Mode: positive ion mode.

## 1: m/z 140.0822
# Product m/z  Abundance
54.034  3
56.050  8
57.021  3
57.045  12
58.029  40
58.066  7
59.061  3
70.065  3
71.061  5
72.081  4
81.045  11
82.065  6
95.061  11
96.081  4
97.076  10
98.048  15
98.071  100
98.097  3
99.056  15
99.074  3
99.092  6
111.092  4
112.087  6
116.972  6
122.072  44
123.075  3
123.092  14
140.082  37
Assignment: C6H10N3O+; most likely C6H9N3O as [M+H]+. No structure assigned. Retention 10.3 min.
Peak formulas, by exact mass: 140.082 = precursor; 122.072 = C6H8N3+ (H2O lost); 112.087 = C5H10N3+ (CO lost); 99.056 = C4H7N2O+ (C2H3N lost); 98.071 = C4H8N3+ (C2H2O lost); 97.076 = C5H9N2+ (HNCO lost); 95.061 = C5H7N2+ (CH3NO lost); 82.065 = C5H8N+ (CH2N2O lost); 81.045 = C4H5N2+ (C2H5NO lost); 71.061 = C3H7N2+ (C3H3NO lost); 58.066 = C3H8N+ (C3H2N2O lost); 58.029 = C2H4NO+ (C4H6N2 lost); 57.045 = C2H5N2+ (C4H5NO lost); 56.050 = C3H6N+ (C3H4N2O lost)

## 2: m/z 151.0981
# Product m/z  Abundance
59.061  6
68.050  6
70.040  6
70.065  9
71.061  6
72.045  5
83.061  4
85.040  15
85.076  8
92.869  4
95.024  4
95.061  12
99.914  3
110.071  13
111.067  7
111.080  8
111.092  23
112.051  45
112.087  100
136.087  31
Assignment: Composition C7H11N4+; not identified further. Retention 10.3 min.
Peak formulas, by exact mass: 112.087 = C5H10N3+ (C2HN lost); 111.092 = C6H11N2+ (CN2 lost); 111.067 = C4H7N4+ (C3H4 lost); 110.071 = C5H8N3+ (C2H3N lost); 95.061 = C5H7N2+ (C2H4N2 lost); 85.076 = C4H9N2+ (C3H2N2 lost); 71.061 = C3H7N2+ (C4H4N2 lost); 70.065 = C4H8N+ (C3H3N3 lost); 68.050 = C4H6N+ (C3H5N3 lost); 59.061 = C2H7N2+ (C5H4N2 lost)

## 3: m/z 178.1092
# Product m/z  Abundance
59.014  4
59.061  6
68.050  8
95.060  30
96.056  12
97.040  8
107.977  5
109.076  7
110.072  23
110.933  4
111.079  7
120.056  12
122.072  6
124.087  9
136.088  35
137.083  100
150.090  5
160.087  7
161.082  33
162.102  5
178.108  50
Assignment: Composition C8H12N5+; not identified further. Retention 10.3 min.
Peak formulas, by exact mass: 178.108 = precursor; 161.082 = C8H9N4+ (NH3 lost); 137.083 = C6H9N4+ (C2H3N lost); 136.088 = C7H10N3+ (CH2N2 lost); 124.087 = C6H10N3+ (C2H2N2 lost); 122.072 = C6H8N3+ (C2H4N2 lost); 120.056 = C6H6N3+ (C2H6N2 lost); 110.072 = C5H8N3+ (C3H4N2 lost); 109.076 = C6H9N2+ (C2H3N3 lost); 96.056 = C4H6N3+ (C4H6N2 lost); 95.060 = C5H7N2+ (C3H5N3 lost); 68.050 = C4H6N+; 59.061 = C2H7N2+

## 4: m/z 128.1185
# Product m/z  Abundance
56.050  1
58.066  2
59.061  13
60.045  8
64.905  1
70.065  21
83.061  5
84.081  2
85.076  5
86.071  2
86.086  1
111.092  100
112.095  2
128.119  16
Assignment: Composition C6H14N3+; not identified further. Retention 10.3 min.
Peak formulas, by exact mass: 128.119 = precursor; 111.092 = C6H11N2+ (NH3 lost); 85.076 = C4H9N2+ (C2H5N lost); 83.061 = C4H7N2+ (C2H7N lost); 70.065 = C4H8N+ (C2H6N2 lost); 59.061 = C2H7N2+ (C4H7N lost)
Ranked candidates for C6H13N3 [M+H]+: 2-(2-methyl-4,5-dihydroimidazol-1-yl)ethanamine, CC1=NCCN1CCN, p=0.10; other, p=0.90

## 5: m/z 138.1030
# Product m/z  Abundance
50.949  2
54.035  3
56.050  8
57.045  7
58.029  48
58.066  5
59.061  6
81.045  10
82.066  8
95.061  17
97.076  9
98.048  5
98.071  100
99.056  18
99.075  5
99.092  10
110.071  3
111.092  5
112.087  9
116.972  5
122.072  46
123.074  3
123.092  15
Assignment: Composition C7H12N3+; not identified further. Retention 10.3 min.
Peak formulas, by exact mass: 122.072 = C6H8N3+ (CH4 lost); 112.087 = C5H10N3+ (C2H2 lost); 111.092 = C6H11N2+ (HCN lost); 99.092 = C5H11N2+ (C2HN lost); 98.071 = C4H8N3+ (C3H4 lost); 97.076 = C5H9N2+ (C2H3N lost); 95.061 = C5H7N2+ (C2H5N lost); 82.066 = C5H8N+ (C2H4N2 lost); 81.045 = C4H5N2+ (C3H7N lost); 59.061 = C2H7N2+ (C5H5N lost); 58.066 = C3H8N+ (C4H4N2 lost); 57.045 = C2H5N2+ (C5H7N lost); 56.050 = C3H6N+ (C4H6N2 lost)

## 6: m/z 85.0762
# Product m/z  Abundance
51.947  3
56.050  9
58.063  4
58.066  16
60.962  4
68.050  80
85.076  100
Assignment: Composition C4H9N2+; not identified further. Retention 10.3 min.
Peak formulas, by exact mass: 85.076 = precursor; 68.050 = C4H6N+ (NH3 lost); 58.066 = C3H8N+ (HCN lost); 56.050 = C3H6N+ (CH3N lost)

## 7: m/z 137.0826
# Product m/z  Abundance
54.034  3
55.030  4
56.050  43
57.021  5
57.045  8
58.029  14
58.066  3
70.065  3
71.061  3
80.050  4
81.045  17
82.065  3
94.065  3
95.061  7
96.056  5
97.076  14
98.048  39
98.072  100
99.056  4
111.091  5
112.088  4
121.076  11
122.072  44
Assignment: Composition C6H9N4+; not identified further. Retention 10.3 min.
Peak formulas, by exact mass: 98.072 = C4H8N3+ (C2HN lost); 97.076 = C5H9N2+ (CN2 lost); 96.056 = C4H6N3+ (C2H3N lost); 95.061 = C5H7N2+ (CH2N2 lost); 81.045 = C4H5N2+ (C2H4N2 lost); 57.045 = C2H5N2+ (C4H4N2 lost); 56.050 = C3H6N+ (C3H3N3 lost)

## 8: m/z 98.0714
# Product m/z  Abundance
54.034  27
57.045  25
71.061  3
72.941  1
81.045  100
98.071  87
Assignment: Composition C4H8N3+; not identified further. Retention 10.3 min.
Peak formulas, by exact mass: 98.071 = precursor; 81.045 = C4H5N2+ (NH3 lost); 57.045 = C2H5N2+ (C2H3N lost); 54.034 = C3H4N+ (CH4N2 lost)

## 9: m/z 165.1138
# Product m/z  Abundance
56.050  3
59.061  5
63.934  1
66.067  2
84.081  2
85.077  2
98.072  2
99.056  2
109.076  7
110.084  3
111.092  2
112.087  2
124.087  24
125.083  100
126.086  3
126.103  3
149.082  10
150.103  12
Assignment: Composition C8H13N4+; not identified further. Retention 10.3 min.
Peak formulas, by exact mass: 149.082 = C7H9N4+ (CH4 lost); 125.083 = C5H9N4+ (C3H4 lost); 124.087 = C6H10N3+ (C2H3N lost); 109.076 = C6H9N2+ (C2H4N2 lost); 59.061 = C2H7N2+

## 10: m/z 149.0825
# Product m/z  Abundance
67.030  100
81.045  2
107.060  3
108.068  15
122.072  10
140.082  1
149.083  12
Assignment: Composition C7H9N4+; not identified further. Retention 10.3 min.
Peak formulas, by exact mass: 149.083 = precursor; 122.072 = C6H8N3+ (HCN lost); 108.068 = C6H8N2+•; 67.030 = C3H3N2+ (C4H6N2 lost)

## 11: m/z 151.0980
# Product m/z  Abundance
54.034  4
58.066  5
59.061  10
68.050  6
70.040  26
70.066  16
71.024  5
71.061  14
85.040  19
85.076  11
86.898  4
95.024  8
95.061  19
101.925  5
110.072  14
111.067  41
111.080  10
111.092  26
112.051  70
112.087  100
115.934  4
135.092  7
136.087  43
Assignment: Composition C7H11N4+; not identified further. Retention 10.3 min.
Peak formulas, by exact mass: 112.087 = C5H10N3+ (C2HN lost); 111.092 = C6H11N2+ (CN2 lost); 111.067 = C4H7N4+ (C3H4 lost); 110.072 = C5H8N3+ (C2H3N lost); 95.061 = C5H7N2+ (C2H4N2 lost); 85.076 = C4H9N2+ (C3H2N2 lost); 71.061 = C3H7N2+ (C4H4N2 lost); 70.066 = C4H8N+ (C3H3N3 lost); 68.050 = C4H6N+ (C3H5N3 lost); 59.061 = C2H7N2+ (C5H4N2 lost); 58.066 = C3H8N+ (C4H3N3 lost); 54.034 = C3H4N+ (C4H7N3 lost)

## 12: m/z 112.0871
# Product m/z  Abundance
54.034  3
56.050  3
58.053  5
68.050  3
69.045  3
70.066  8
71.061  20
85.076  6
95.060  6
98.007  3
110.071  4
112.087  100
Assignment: Composition C5H10N3+; not identified further. Retention 10.3 min.
Peak formulas, by exact mass: 112.087 = precursor; 95.060 = C5H7N2+ (NH3 lost); 85.076 = C4H9N2+ (HCN lost); 71.061 = C3H7N2+ (C2H3N lost); 70.066 = C4H8N+ (CH2N2 lost); 69.045 = C3H5N2+ (C2H5N lost); 68.050 = C4H6N+ (CH4N2 lost); 56.050 = C3H6N+ (C2H4N2 lost); 54.034 = C3H4N+ (C2H6N2 lost)

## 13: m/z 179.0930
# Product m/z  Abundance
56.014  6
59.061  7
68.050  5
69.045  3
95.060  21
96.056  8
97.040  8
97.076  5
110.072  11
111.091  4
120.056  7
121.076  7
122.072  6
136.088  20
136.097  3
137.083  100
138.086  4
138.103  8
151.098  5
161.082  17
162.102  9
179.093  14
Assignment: Composition C8H11N4O+; not identified further. Retention 10.3 min.
Peak formulas, by exact mass: 179.093 = precursor; 161.082 = C8H9N4+ (H2O lost); 151.098 = C7H11N4+ (CO lost); 137.083 = C6H9N4+ (C2H2O lost); 136.088 = C7H10N3+ (HNCO lost); 122.072 = C6H8N3+ (C2H3NO lost); 121.076 = C7H9N2+ (CH2N2O lost); 120.056 = C6H6N3+ (C2H5NO lost); 110.072 = C5H8N3+ (C3H3NO lost); 97.076 = C5H9N2+ (C3H2N2O lost); 97.040 = C4H5N2O+ (C4H6N2 lost); 96.056 = C4H6N3+ (C4H5NO lost); 95.060 = C5H7N2+ (C3H4N2O lost); 68.050 = C4H6N+; 59.061 = C2H7N2+; 56.014 = C2H2NO+

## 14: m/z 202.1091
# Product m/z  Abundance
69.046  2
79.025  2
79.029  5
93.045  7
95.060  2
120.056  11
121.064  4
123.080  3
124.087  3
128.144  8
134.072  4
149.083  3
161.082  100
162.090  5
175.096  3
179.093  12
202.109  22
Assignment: Composition C10H12N5+; not identified further. Retention 10.4 min.
Peak formulas, by exact mass: 202.109 = precursor; 161.082 = C8H9N4+ (C2H3N lost); 120.056 = C6H6N3+ (C4H6N2 lost); 93.045 = C5H5N2+; 79.029 = C4H3N2+

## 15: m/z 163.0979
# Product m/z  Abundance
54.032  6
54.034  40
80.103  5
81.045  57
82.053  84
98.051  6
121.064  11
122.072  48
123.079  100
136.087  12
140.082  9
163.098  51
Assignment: Composition C8H11N4+; not identified further. Retention 10.4 min.
Peak formulas, by exact mass: 163.098 = precursor; 136.087 = C7H10N3+ (HCN lost); 123.079 = C6H9N3+•; 122.072 = C6H8N3+ (C2H3N lost); 121.064 = C6H7N3+•; 81.045 = C4H5N2+ (C4H6N2 lost); 54.034 = C3H4N+

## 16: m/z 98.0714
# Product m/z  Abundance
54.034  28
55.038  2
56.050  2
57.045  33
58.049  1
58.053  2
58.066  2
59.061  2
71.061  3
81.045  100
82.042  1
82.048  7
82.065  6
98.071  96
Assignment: Composition C4H8N3+; not identified further. Retention 10.4 min.
Peak formulas, by exact mass: 98.071 = precursor; 81.045 = C4H5N2+ (NH3 lost); 57.045 = C2H5N2+ (C2H3N lost); 54.034 = C3H4N+ (CH4N2 lost)

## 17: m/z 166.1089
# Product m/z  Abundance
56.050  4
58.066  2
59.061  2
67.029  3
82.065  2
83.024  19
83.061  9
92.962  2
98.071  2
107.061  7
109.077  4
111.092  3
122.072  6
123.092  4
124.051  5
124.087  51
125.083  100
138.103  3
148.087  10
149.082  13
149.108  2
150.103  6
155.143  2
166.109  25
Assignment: Composition C7H12N5+; not identified further. Retention 10.4 min.
Peak formulas, by exact mass: 166.109 = precursor; 149.082 = C7H9N4+ (NH3 lost); 125.083 = C5H9N4+ (C2H3N lost); 124.087 = C6H10N3+ (CH2N2 lost); 122.072 = C6H8N3+ (CH4N2 lost); 109.077 = C6H9N2+ (CH3N3 lost); 107.061 = C6H7N2+ (CH5N3 lost); 83.061 = C4H7N2+ (C3H5N3 lost)

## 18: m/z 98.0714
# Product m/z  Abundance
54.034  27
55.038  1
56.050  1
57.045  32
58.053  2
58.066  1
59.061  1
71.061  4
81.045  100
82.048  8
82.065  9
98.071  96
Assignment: Composition C4H8N3+; not identified further. Retention 10.4 min.
Peak formulas, by exact mass: 98.071 = precursor; 81.045 = C4H5N2+ (NH3 lost); 57.045 = C2H5N2+ (C2H3N lost); 54.034 = C3H4N+ (CH4N2 lost)

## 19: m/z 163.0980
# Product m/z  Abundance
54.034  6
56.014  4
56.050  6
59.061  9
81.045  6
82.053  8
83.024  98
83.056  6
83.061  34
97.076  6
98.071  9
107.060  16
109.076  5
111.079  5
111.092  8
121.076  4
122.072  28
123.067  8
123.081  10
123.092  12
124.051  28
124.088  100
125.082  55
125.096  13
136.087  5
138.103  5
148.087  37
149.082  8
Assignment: Composition C8H11N4+; not identified further. Retention 10.4 min.
Peak formulas, by exact mass: 149.082 = C7H9N4+ (CH2 lost); 136.087 = C7H10N3+ (HCN lost); 125.082 = C5H9N4+ (C3H2 lost); 124.088 = C6H10N3+ (C2HN lost); 123.092 = C7H11N2+ (CN2 lost); 123.067 = C5H7N4+ (C3H4 lost); 122.072 = C6H8N3+ (C2H3N lost); 121.076 = C7H9N2+ (CH2N2 lost); 109.076 = C6H9N2+ (C2H2N2 lost); 107.060 = C6H7N2+ (C2H4N2 lost); 98.071 = C4H8N3+ (C4H3N lost); 97.076 = C5H9N2+ (C3H2N2 lost); 83.061 = C4H7N2+ (C4H4N2 lost); 81.045 = C4H5N2+ (C4H6N2 lost); 59.061 = C2H7N2+; 56.050 = C3H6N+; 54.034 = C3H4N+

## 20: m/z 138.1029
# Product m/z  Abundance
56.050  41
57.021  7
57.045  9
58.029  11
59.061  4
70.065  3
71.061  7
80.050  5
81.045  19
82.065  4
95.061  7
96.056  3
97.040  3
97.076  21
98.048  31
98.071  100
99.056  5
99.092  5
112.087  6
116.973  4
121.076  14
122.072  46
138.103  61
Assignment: Composition C7H12N3+; not identified further. Retention 10.4 min.
Peak formulas, by exact mass: 138.103 = precursor; 122.072 = C6H8N3+ (CH4 lost); 121.076 = C7H9N2+ (NH3 lost); 112.087 = C5H10N3+ (C2H2 lost); 99.092 = C5H11N2+ (C2HN lost); 98.071 = C4H8N3+ (C3H4 lost); 97.076 = C5H9N2+ (C2H3N lost); 95.061 = C5H7N2+ (C2H5N lost); 82.065 = C5H8N+ (C2H4N2 lost); 81.045 = C4H5N2+ (C3H7N lost); 80.050 = C5H6N+ (C2H6N2 lost); 71.061 = C3H7N2+ (C4H5N lost); 59.061 = C2H7N2+ (C5H5N lost); 57.045 = C2H5N2+ (C5H7N lost); 56.050 = C3H6N+ (C4H6N2 lost)

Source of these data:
Sample origin: Homo sapiens
Acquired on: Q Exactive
Study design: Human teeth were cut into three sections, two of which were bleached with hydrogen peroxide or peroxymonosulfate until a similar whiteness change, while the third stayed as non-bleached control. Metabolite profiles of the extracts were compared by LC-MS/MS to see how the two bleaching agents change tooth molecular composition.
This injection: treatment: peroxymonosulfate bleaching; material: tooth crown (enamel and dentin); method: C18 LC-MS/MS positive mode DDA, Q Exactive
Title: phase 3 300 human teeth samples
Repository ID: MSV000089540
